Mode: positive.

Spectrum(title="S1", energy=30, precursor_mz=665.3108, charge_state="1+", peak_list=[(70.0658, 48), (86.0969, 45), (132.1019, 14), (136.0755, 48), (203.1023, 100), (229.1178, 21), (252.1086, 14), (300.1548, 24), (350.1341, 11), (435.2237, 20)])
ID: Likely formula C30H44N6O11 ([M+H]+, ion C30H45N6O11+). Likely class: Polypeptides. It comes off at 367 s.
Ranked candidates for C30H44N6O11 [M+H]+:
- CC(C)CC(N)C(=O)NC(CC(=O)O)C(=O)NC(C)C(=O)NC(Cc1ccc(O)cc1)C(=O)N1CCCC1C(=O)NC(CO)C(=O)O (in silico): 14%
- other: 86%
Peak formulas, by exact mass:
- 70.0658 C4H8N+
- 86.0969 C5H12N+
- 132.1019 C6H14NO2+
- 136.0755 C8H10NO+
- 203.1023 C8H15N2O4+
- 229.1178 C10H17N2O4+

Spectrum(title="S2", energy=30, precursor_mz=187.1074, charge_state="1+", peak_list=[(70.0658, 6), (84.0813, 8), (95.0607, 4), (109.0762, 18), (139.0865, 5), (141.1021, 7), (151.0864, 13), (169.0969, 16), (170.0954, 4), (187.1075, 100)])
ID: Ion formula C8H15N2O3+; adduct and structure open. It comes off at 368 s.
Peak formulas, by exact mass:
- 70.0658 C4H8N+
- 84.0813 C5H10N+
- 95.0607 C5H7N2+ (loss of C3H8O3)
- 109.0762 C6H9N2+ (loss of C2H6O3)
- 139.0865 C7H11N2O+ (loss of CH4O2)
- 141.1021 C7H13N2O+ (loss of CH2O2)
- 151.0864 C8H11N2O+ (loss of 2 H2O)
- 169.0969 C8H13N2O2+ (loss of H2O)
- 187.1075 C8H15N2O3+ precursor

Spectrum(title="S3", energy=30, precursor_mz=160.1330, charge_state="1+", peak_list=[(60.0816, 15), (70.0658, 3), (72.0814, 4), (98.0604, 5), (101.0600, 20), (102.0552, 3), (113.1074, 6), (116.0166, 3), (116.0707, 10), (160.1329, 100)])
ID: Ion formula C8H18NO2+; adduct and structure open. It comes off at 368 s.
Peak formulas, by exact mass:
- 60.0816 C3H10N+
- 70.0658 C4H8N+ (loss of C4H10O2)
- 72.0814 C4H10N+ (loss of C4H8O2)
- 98.0604 C5H8NO+ (loss of C3H10O)
- 101.0600 C5H9O2+ (loss of C3H9N)
- 102.0552 C4H8NO2+ (loss of C4H10)
- 116.0707 C5H10NO2+ (loss of C3H8)
- 160.1329 C8H18NO2+ precursor

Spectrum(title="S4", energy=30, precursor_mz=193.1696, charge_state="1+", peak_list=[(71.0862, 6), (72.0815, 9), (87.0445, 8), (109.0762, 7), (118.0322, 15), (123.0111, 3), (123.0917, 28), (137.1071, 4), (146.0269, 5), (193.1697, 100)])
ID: Ion formula C12H21N2+; adduct and structure open. It comes off at 369 s.
Peak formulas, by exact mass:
- 71.0862 C5H11+
- 72.0815 C4H10N+
- 109.0762 C6H9N2+ (loss of C6H12)
- 123.0917 C7H11N2+ (loss of C5H10)
- 137.1071 C8H13N2+ (loss of C4H8)
- 193.1697 C12H21N2+ precursor

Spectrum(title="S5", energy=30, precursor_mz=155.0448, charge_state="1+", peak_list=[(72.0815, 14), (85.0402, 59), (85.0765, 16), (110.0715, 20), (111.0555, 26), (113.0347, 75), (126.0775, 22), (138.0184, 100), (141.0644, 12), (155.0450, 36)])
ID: Ion formula C6H7N2O3+; adduct and structure open. It comes off at 369 s.
Peak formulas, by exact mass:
- 85.0402 C3H5N2O+ (loss of C3H2O2)
- 111.0555 C5H7N2O+ (loss of CO2)
- 113.0347 C4H5N2O2+ (loss of C2H2O)
- 138.0184 C6H4NO3+ (loss of NH3)
- 155.0450 C6H7N2O3+ precursor

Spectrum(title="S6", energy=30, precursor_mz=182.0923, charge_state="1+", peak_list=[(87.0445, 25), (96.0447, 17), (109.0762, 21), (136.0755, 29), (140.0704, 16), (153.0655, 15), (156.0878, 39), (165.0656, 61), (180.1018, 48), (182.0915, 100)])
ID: Ion formula C8H12N3O2+; adduct and structure open. It comes off at 371 s.
Peak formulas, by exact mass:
- 87.0445 C4H7O2+ (loss of C4H5N3)
- 96.0447 C5H6NO+ (loss of C3H6N2O)
- 109.0762 C6H9N2+ (loss of C2H3NO2)
- 140.0704 C7H10NO2+ (loss of CH2N2)
- 153.0655 C7H9N2O2+ (loss of CH3N)
- 165.0656 C8H9N2O2+ (loss of NH3)
- 182.0915 C8H12N3O2+ precursor

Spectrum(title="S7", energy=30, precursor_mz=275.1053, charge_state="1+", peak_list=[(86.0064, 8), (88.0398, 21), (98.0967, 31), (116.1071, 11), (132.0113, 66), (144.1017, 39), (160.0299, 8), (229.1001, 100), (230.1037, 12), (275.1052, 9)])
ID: Likely formula C11H18N2O4S ([M+H]+, ion C11H19N2O4S+). It comes off at 372 s.
Peak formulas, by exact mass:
- 86.0064 C3H4NS+
- 88.0398 C3H6NO2+
- 98.0967 C6H12N+
- 116.1071 C6H14NO+
- 132.0113 C4H6NO2S+
- 144.1017 C7H14NO2+
- 229.1001 C10H17N2O2S+ (loss of CH2O2)
- 275.1052 C11H19N2O4S+ precursor

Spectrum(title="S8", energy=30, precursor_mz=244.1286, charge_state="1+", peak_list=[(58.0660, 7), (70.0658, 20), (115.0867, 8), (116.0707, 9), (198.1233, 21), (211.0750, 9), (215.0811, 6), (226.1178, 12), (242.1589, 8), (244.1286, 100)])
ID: Likely formula C10H17N3O4 ([M+H]+, ion C10H18N3O4+). It comes off at 372 s.
Peak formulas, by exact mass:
- 58.0660 C3H8N+
- 70.0658 C4H8N+
- 115.0867 C5H11N2O+
- 116.0707 C5H10NO2+
- 198.1233 C9H16N3O2+ (loss of CH2O2)
- 226.1178 C10H16N3O3+ (loss of H2O)
- 244.1286 C10H18N3O4+ precursor

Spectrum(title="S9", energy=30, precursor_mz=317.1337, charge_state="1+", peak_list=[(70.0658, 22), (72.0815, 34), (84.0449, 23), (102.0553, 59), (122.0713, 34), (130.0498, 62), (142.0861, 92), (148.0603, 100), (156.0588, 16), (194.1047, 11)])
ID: Likely formula C13H20N2O7 ([M+H]+, ion C13H21N2O7+). It comes off at 374 s.
Ranked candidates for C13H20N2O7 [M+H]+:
- CC(=O)C(=O)NC(C(=O)NC(CCC(=O)O)C(=O)O)C(C)C (in silico): 12%
- other: 88%
Peak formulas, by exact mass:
- 70.0658 C4H8N+
- 72.0815 C4H10N+
- 84.0449 C4H6NO+
- 102.0553 C4H8NO2+
- 130.0498 C5H8NO3+
- 142.0861 C7H12NO2+
- 148.0603 C5H10NO4+
- 194.1047 C10H14N2O2+•

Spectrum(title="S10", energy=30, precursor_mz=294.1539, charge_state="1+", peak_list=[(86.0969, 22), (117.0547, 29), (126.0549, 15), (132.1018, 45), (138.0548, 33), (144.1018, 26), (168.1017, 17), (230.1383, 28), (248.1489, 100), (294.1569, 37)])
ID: Likely formula C12H23NO7 ([M+H]+, ion C12H24NO7+). It comes off at 376 s.
Peak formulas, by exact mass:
- 86.0969 C5H12N+
- 117.0547 C5H9O3+
- 126.0549 C6H8NO2+
- 132.1018 C6H14NO2+
- 138.0548 C7H8NO2+
- 144.1018 C7H14NO2+
- 168.1017 C9H14NO2+
- 230.1383 C11H20NO4+ (loss of CH2O2 + H2O)
- 248.1489 C11H22NO5+ (loss of CH2O2)
- 294.1569 C12H24NO7+ precursor

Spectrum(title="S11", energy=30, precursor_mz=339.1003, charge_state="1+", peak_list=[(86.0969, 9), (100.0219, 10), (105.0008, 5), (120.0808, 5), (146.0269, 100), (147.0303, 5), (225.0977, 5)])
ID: Likely formula C15H18N2O5S ([M+H]+, ion C15H19N2O5S+). It comes off at 377 s.
Ranked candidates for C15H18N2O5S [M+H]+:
- CC1(C(=O)NC(Cc2ccccc2)C(=O)O)NC(C(=O)O)CS1 (in silico): 19%
- O=C(O)C(Cc1ccccc1)NC(=O)C1CSCC(C(=O)O)N1 (in silico): 3%
- other: 78%
Peak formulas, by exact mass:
- 86.0969 C5H12N+
- 100.0219 C4H6NS+
- 105.0008 C3H5O2S+
- 120.0808 C8H10N+
- 146.0269 C5H8NO2S+

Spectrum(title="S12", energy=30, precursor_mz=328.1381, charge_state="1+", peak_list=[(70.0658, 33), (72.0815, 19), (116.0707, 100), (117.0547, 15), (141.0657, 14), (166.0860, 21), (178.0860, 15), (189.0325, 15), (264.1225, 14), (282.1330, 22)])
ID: Likely formula C15H21NO7 ([M+H]+, ion C15H22NO7+). It comes off at 378 s.
Peak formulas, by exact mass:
- 70.0658 C4H8N+
- 72.0815 C4H10N+
- 116.0707 C5H10NO2+
- 117.0547 C5H9O3+
- 166.0860 C9H12NO2+
- 178.0860 C10H12NO2+
- 264.1225 C14H18NO4+ (loss of CH2O2 + H2O)
- 282.1330 C14H20NO5+ (loss of CH2O2)

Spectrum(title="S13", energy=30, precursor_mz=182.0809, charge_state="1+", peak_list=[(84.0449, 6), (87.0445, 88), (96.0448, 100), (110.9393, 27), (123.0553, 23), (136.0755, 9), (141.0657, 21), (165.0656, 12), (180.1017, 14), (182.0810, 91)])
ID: Ion formula C9H12NO3+; adduct and structure open. It comes off at 378 s.
Peak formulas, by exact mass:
- 84.0449 C4H6NO+ (loss of C5H6O2)
- 87.0445 C4H7O2+ (loss of C5H5NO)
- 96.0448 C5H6NO+ (loss of C4H6O2)
- 136.0755 C8H10NO+ (loss of CH2O2)
- 182.0810 C9H12NO3+ precursor

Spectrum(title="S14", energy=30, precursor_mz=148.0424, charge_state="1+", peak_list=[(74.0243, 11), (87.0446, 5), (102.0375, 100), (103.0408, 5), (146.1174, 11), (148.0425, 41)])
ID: Likely formula C5H9NO2S ([M+H]+, ion C5H10NO2S+). It comes off at 378 s.
Peak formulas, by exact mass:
- 74.0243 C2H4NO2+ (loss of C3H6S)
- 87.0446 C4H7O2+ (loss of CH3NS)
- 102.0375 C4H8NS+ (loss of CH2O2)
- 148.0425 C5H10NO2S+ precursor

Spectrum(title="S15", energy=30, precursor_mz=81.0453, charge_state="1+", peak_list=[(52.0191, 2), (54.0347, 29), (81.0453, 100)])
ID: Likely formula C4H4N2 ([M+H]+, ion C4H5N2+). It comes off at 379 s.
Ranked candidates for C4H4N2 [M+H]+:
- Pyrazine, c1cnccn1: 16%
- Pyrimidine, c1cncnc1: 11%
- Pyridazine, c1ccnnc1: 6%
- other: 67%
Peak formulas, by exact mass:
- 52.0191 C3H2N+ (loss of CH3N)
- 54.0347 C3H4N+ (loss of HCN)
- 81.0453 C4H5N2+ precursor

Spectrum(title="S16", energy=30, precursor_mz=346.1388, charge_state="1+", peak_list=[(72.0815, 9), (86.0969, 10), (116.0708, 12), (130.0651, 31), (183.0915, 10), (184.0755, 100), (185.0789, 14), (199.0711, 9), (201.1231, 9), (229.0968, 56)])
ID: Best formula C17H19N3O5 as [M+H]+; not identified further. It comes off at 379 s.
Peak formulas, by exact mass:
- 72.0815 C4H10N+
- 86.0969 C5H12N+
- 116.0708 C5H10NO2+
- 130.0651 C9H8N+
- 183.0915 C12H11N2+
- 184.0755 C12H10NO+
- 199.0711 C8H11N2O4+
- 229.0968 C13H13N2O2+

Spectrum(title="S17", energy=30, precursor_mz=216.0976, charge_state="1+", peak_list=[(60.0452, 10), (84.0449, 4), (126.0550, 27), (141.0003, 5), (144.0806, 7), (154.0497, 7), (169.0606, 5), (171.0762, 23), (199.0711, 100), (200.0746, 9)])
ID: Ion formula C8H14N3O4+; adduct and structure open. Likely class: Carboxylic acids and derivatives. It comes off at 381 s.
Peak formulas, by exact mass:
- 60.0452 C2H6NO+
- 84.0449 C4H6NO+
- 126.0550 C6H8NO2+ (loss of C2H6N2O2)
- 154.0497 C7H8NO3+ (loss of CH6N2O)
- 169.0606 C7H9N2O3+ (loss of CH5NO)
- 171.0762 C7H11N2O3+ (loss of CH3NO)
- 199.0711 C8H11N2O4+ (loss of NH3)

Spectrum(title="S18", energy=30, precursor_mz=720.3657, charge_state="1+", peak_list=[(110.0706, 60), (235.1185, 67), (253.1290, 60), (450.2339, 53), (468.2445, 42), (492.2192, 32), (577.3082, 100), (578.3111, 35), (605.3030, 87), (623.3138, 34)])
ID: Likely formula C32H49N9O10 ([M+H]+, ion C32H50N9O10+). It comes off at 381 s.
Peak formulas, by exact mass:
- 110.0706 C5H8N3+
- 605.3030 C27H41N8O8+
- 623.3138 C27H43N8O9+ (loss of C5H7NO)

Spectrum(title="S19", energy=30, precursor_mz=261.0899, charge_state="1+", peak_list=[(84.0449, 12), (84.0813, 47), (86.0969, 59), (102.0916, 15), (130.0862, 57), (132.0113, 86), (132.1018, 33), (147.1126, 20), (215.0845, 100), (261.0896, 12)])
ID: Likely formula C10H16N2O4S ([M+H]+, ion C10H17N2O4S+). Likely class: Carboxylic acids and derivatives. It comes off at 381 s.
Peak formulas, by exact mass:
- 84.0449 C4H6NO+
- 84.0813 C5H10N+
- 86.0969 C5H12N+
- 102.0916 C5H12NO+
- 130.0862 C6H12NO2+
- 132.0113 C4H6NO2S+
- 132.1018 C6H14NO2+
- 147.1126 C6H15N2O2+
- 215.0845 C9H15N2O2S+ (loss of CH2O2)
- 261.0896 C10H17N2O4S+ precursor

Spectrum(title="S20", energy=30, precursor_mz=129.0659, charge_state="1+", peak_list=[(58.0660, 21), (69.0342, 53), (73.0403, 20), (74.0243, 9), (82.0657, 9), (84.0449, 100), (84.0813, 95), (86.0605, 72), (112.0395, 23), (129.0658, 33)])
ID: Ion formula C5H9N2O2+; adduct and structure open. It comes off at 382 s.
Peak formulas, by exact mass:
- 58.0660 C3H8N+ (loss of C2HNO2)
- 69.0342 C4H5O+ (loss of CH4N2O)
- 73.0403 C2H5N2O+ (loss of C3H4O)
- 74.0243 C2H4NO2+ (loss of C3H5N)
- 84.0449 C4H6NO+ (loss of CH3NO)
- 86.0605 C4H8NO+ (loss of HNCO)
- 112.0395 C5H6NO2+ (loss of NH3)
- 129.0658 C5H9N2O2+ precursor

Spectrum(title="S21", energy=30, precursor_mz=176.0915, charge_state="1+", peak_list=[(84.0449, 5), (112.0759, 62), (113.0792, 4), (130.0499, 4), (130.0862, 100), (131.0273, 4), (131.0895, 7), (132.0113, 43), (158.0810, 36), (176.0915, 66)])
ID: Likely formula C7H13NO4 ([M+H]+, ion C7H14NO4+). It comes off at 382 s.
Ranked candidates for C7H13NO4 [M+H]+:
- 2-(ethylamino)pentanedioic acid, CCNC(CCC(=O)O)C(=O)O: 17%
- other: 83%
Peak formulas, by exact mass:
- 84.0449 C4H6NO+ (loss of C3H8O3)
- 112.0759 C6H10NO+ (loss of CH2O2 + H2O)
- 130.0499 C5H8NO3+ (loss of C2H6O)
- 130.0862 C6H12NO2+ (loss of CH2O2)
- 158.0810 C7H12NO3+ (loss of H2O)
- 176.0915 C7H14NO4+ precursor

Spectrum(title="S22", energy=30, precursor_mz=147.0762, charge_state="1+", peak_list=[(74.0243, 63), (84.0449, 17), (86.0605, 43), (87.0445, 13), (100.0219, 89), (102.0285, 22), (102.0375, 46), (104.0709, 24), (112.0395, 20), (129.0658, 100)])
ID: Likely formula C5H10N2O3 ([M+H]+, ion C5H11N2O3+). It comes off at 382 s.
Ranked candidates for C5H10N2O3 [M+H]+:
- beta-Ureidoisobutyric acid, CC(CNC(N)=O)C(=O)O: 25%
- other: 75%
Peak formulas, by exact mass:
- 74.0243 C2H4NO2+ (loss of C3H7NO)
- 84.0449 C4H6NO+ (loss of CH5NO2)
- 86.0605 C4H8NO+ (loss of CH3NO2)
- 87.0445 C4H7O2+ (loss of CH4N2O)
- 104.0709 C4H10NO2+ (loss of HNCO)
- 112.0395 C5H6NO2+ (loss of H2O + NH3)
- 129.0658 C5H9N2O2+ (loss of H2O)

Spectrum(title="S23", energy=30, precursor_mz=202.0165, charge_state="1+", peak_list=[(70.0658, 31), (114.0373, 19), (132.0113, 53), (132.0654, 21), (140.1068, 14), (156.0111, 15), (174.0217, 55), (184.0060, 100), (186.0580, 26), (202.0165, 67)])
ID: Ion formula C7H8NO4S+; adduct and structure open. It comes off at 383 s.
Peak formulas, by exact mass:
- 70.0658 C4H8N+
- 114.0373 C5H8NS+ (loss of C2O4)
- 132.0113 C4H6NO2S+ (loss of C3H2O2)
- 156.0111 C6H6NO2S+ (loss of CH2O2)
- 174.0217 C6H8NO3S+ (loss of CO)
- 184.0060 C7H6NO3S+ (loss of H2O)
- 202.0165 C7H8NO4S+ precursor

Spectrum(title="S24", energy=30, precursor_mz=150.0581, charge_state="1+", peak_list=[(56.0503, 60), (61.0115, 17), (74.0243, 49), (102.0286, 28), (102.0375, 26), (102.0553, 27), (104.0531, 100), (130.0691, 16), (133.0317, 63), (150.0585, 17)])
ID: C5H11NO2S, [M+H]+: Methionine or an isomer (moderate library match). OC(=O)C(N)CCSC. It comes off at 384 s.
Peak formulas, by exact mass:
- 56.0503 C3H6N+ (loss of C2H6O2S)
- 61.0115 C2H5S+ (loss of C3H7NO2)
- 74.0243 C2H4NO2+ (loss of C3H8S)
- 102.0553 C4H8NO2+ (loss of CH4S)
- 104.0531 C4H10NS+ (loss of CH2O2)
- 133.0317 C5H9O2S+ (loss of NH3)
- 150.0585 C5H12NO2S+ precursor

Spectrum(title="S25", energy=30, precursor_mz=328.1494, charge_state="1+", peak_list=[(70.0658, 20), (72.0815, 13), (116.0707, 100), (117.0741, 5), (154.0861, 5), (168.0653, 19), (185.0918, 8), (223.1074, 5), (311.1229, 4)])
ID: Formula C14H21N3O6 ([M+H]+), rings plus double bonds: 6. No structure assigned. It comes off at 384 s.
Peak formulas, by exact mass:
- 70.0658 C4H8N+
- 72.0815 C4H10N+
- 116.0707 C5H10NO2+
- 154.0861 C8H12NO2+
- 168.0653 C8H10NO3+
- 185.0918 C8H13N2O3+
- 223.1074 C11H15N2O3+
- 311.1229 C14H19N2O6+ (loss of NH3)

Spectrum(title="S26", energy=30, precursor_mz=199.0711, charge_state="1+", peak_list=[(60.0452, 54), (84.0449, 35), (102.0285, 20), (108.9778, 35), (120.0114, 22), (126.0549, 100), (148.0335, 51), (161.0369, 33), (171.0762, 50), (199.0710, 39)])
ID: Ion formula C8H11N2O4+; adduct and structure open. It comes off at 385 s.
Ranked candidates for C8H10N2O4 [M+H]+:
- O=C1CC2C(=O)NC(CO)C(=O)N2C1 (in silico): 8%
- O=C1NC(CO)C(=O)N2C(=O)CCC12 (in silico): 4%
- other: 88%
Peak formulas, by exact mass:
- 60.0452 C2H6NO+
- 84.0449 C4H6NO+
- 126.0549 C6H8NO2+ (loss of C2H3NO2)
- 171.0762 C7H11N2O3+ (loss of CO)
- 199.0710 C8H11N2O4+ precursor

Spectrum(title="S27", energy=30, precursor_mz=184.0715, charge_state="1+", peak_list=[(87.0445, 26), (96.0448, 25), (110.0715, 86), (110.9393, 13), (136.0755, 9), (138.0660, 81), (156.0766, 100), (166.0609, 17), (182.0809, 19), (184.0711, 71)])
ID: Ion formula C7H10N3O3+; adduct and structure open. It comes off at 385 s.
Peak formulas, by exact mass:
- 87.0445 C4H7O2+ (loss of C3H3N3O)
- 96.0448 C5H6NO+ (loss of C2H4N2O2)
- 110.0715 C5H8N3+ (loss of C2H2O3)
- 138.0660 C6H8N3O+ (loss of CH2O2)
- 156.0766 C6H10N3O2+ (loss of CO)
- 166.0609 C7H8N3O2+ (loss of H2O)
- 184.0711 C7H10N3O3+ precursor

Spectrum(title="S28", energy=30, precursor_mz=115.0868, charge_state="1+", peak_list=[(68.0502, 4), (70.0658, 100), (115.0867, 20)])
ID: Likely formula C5H10N2O ([M+H]+, ion C5H11N2O+). It comes off at 385 s.
Ranked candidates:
- 3-aminopiperidin-2-one, NC1CCCNC1=O as [M+H]+: 12%
- Ornithine, NCCCC(N)C(=O)O as [M+H-H2O]+: 12%
- prolinamide, NC(=O)C1CCCN1 as [M+H]+: 11%
- other: 65%
Peak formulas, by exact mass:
- 68.0502 C4H6N+ (loss of CH5NO)
- 70.0658 C4H8N+ (loss of CH3NO)
- 115.0867 C5H11N2O+ precursor

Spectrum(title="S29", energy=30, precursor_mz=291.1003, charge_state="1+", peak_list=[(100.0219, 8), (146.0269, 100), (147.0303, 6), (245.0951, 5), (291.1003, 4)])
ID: Likely formula C11H18N2O5S ([M+H]+, ion C11H19N2O5S+). It comes off at 386 s.
Ranked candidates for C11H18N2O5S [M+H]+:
- CC(C)C(NC(=O)C1CSCC(C(=O)O)N1)C(=O)O (in silico): 9%
- CC(C)C(NC(=O)C1(C)NC(C(=O)O)CS1)C(=O)O (in silico): 8%
- other: 83%
Peak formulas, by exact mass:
- 100.0219 C4H6NS+
- 146.0269 C5H8NO2S+
- 245.0951 C10H17N2O3S+ (loss of CH2O2)
- 291.1003 C11H19N2O5S+ precursor

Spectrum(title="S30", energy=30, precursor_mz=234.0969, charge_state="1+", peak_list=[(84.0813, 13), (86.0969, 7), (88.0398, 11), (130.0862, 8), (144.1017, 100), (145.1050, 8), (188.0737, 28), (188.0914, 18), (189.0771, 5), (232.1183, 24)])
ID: Likely formula C9H15NO6 ([M+H]+, ion C9H16NO6+). It comes off at 387 s.
Peak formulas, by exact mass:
- 84.0813 C5H10N+
- 86.0969 C5H12N+
- 88.0398 C3H6NO2+
- 130.0862 C6H12NO2+
- 144.1017 C7H14NO2+ (loss of C2H2O4)
- 188.0914 C8H14NO4+ (loss of CH2O2)

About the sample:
Source: Mus musculus gut microbiota
Mass spectrometer: Thermo Q Exactive Orbitrap
Study design: Fecal microbiota from mice were cultured anaerobically with 13C-labelled inulin or 13C-cellulose to trace fiber-derived metabolites. The design pairs each mouse sample across the two fibers, and the culture medium was analysed by stable isotope-resolved metabolomics.
Run details: method: HILIC positive mode; time: 24 h; dose: 4 g/L; material: culture medium of fecal microbiota; treatment: 13C-cellulose
Data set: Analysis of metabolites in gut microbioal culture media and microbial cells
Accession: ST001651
